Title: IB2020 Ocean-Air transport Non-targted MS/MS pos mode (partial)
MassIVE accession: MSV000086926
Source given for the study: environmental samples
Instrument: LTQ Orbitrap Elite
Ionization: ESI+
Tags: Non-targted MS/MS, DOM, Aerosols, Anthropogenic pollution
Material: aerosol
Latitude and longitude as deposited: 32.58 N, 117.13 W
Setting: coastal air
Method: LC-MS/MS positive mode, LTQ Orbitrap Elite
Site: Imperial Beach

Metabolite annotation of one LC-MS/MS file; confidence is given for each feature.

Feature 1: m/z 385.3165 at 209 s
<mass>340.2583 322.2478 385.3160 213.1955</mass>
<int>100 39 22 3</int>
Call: Best formula C20H40N4O3 as [M+H]+; not identified further.
Annotated peaks: 322.2478: C18H32N3O2+ loss of C2H9NO; 340.2583: C18H34N3O3+ loss of C2H7N; 385.3160: C20H41N4O3+ (precursor)

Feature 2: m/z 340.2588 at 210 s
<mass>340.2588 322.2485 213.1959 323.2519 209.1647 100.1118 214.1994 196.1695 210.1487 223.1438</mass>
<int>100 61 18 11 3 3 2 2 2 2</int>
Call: The ion is C18H34N3O3+.
Annotated peaks: 100.1118: C6H14N+; 209.1647: C12H21N2O+; 213.1959: C12H25N2O+; 322.2485: C18H32N3O2+ loss of H2O; 340.2588: C18H34N3O3+ (precursor)

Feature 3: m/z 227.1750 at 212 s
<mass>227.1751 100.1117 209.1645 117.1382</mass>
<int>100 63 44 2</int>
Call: The ion is C12H23N2O2+.
Annotated peaks: 100.1117: C6H14N+; 209.1645: C12H21N2O+ loss of H2O; 227.1751: C12H23N2O2+ (precursor)

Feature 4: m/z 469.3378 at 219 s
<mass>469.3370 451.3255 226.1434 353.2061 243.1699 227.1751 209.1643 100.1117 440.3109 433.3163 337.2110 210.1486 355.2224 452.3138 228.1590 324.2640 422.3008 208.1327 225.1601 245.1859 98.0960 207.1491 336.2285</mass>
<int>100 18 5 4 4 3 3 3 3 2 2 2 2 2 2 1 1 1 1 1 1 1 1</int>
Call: Ion C24H45N4O5+, likely [M+H]+ of C24H44N4O5; structure open. Class: Lactams.
Annotated peaks: 100.1117: C6H14N+; 208.1327: C12H18NO2+; 209.1643: C12H21N2O+; 210.1486: C12H20NO2+; 226.1434: C12H20NO3+; 227.1751: C12H23N2O2+; 228.1590: C12H22NO3+; 243.1699: C12H23N2O3+; 245.1859: C12H25N2O3+; 324.2640: C18H34N3O2+; 337.2110: C18H29N2O4+; 353.2061: C18H29N2O5+; 355.2224: C18H31N2O5+; 422.3008: C23H40N3O4+ loss of CH5NO; 433.3163: C24H41N4O3+ loss of 2 H2O; 440.3109: C23H42N3O5+ loss of CH3N; 451.3255: C24H43N4O4+ loss of H2O; 469.3370: C24H45N4O5+ (precursor)
Possible structures for C24H44N4O5 [M+H]+ (probability): O=C1CCCCC(=O)NCCCCCCNC(=O)CC(O)CCC(=O)NCCCCCCN1 (in silico) (0.09); O=C1CCCCC(=O)NCCCCC(O)CNC(=O)CCCCC(=O)NCCCCCCN1 (in silico) (0.03); something else (0.88)

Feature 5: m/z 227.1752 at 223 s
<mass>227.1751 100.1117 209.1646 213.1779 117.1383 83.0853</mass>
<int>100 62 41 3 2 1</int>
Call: The ion is C12H23N2O2+.
Annotated peaks: 100.1117: C6H14N+; 209.1646: C12H21N2O+ loss of H2O; 227.1751: C12H23N2O2+ (precursor)
